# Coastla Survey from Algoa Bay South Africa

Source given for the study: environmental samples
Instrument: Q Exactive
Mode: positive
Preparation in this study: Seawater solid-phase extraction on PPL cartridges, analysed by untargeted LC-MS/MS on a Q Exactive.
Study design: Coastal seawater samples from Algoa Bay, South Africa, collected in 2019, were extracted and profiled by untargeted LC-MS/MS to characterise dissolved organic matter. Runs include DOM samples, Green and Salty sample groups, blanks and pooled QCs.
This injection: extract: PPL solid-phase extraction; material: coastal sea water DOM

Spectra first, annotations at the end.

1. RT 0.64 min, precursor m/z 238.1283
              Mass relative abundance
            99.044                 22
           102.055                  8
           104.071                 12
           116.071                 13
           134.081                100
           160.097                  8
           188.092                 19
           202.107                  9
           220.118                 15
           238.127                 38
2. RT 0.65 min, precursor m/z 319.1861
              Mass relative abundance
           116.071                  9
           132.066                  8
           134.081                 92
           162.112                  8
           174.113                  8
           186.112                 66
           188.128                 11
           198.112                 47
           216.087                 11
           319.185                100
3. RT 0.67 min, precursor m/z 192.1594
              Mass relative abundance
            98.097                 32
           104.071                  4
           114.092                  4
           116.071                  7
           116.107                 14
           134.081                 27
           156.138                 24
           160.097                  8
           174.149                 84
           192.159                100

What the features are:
1 (238.1283): Composition C9H20NO6+; not identified further.
Annotated peaks: 99.044 C5H7O2+ (C4H13NO4 lost) | 102.055 C4H8NO2+ (C5H12O4 lost) | 104.071 C4H10NO2+ (C5H10O4 lost) | 116.071 C5H10NO2+ (C4H10O4 lost) | 134.081 C5H12NO3+ (C4H8O3 lost) | 160.097 C7H14NO3+ (C2H6O3 lost) | 188.092 C8H14NO4+ (CH6O2 lost) | 202.107 C9H16NO4+ (2 H2O lost) | 220.118 C9H18NO5+ (H2O lost) | 238.127 C9H20NO6+ (precursor)
2 (319.1861): Tentative composition C14H27N2O6+. Confidence 0.70.
Annotated peaks: 116.071 C5H10NO2+ | 132.066 C5H10NO3+ (C9H17NO3 lost) | 134.081 C5H12NO3+ (C9H15NO3 lost) | 162.112 C7H16NO3+ (C7H11NO3 lost) | 174.113 C8H16NO3+ (C6H11NO3 lost) | 186.112 C9H16NO3+ (C5H11NO3 lost) | 188.128 C9H18NO3+ (C5H9NO3 lost) | 198.112 C10H16NO3+ (C4H11NO3 lost) | 216.087 C9H14NO5+ (C5H13NO lost) | 319.185 C14H27N2O6+ (precursor)
3 (192.1594): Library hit: Triisopropanolamine; C9H21NO3; [M+H]+; OC(C)CN(CC(C)O)CC(C)O.
Annotated peaks: 98.097 C6H12N+ (C3H10O3 lost) | 114.092 C6H12NO+ (C3H10O2 lost) | 116.107 C6H14NO+ (C3H8O2 lost) | 156.138 C9H18NO+ (2 H2O lost) | 174.149 C9H20NO2+ (H2O lost) | 192.159 C9H22NO3+ (precursor)
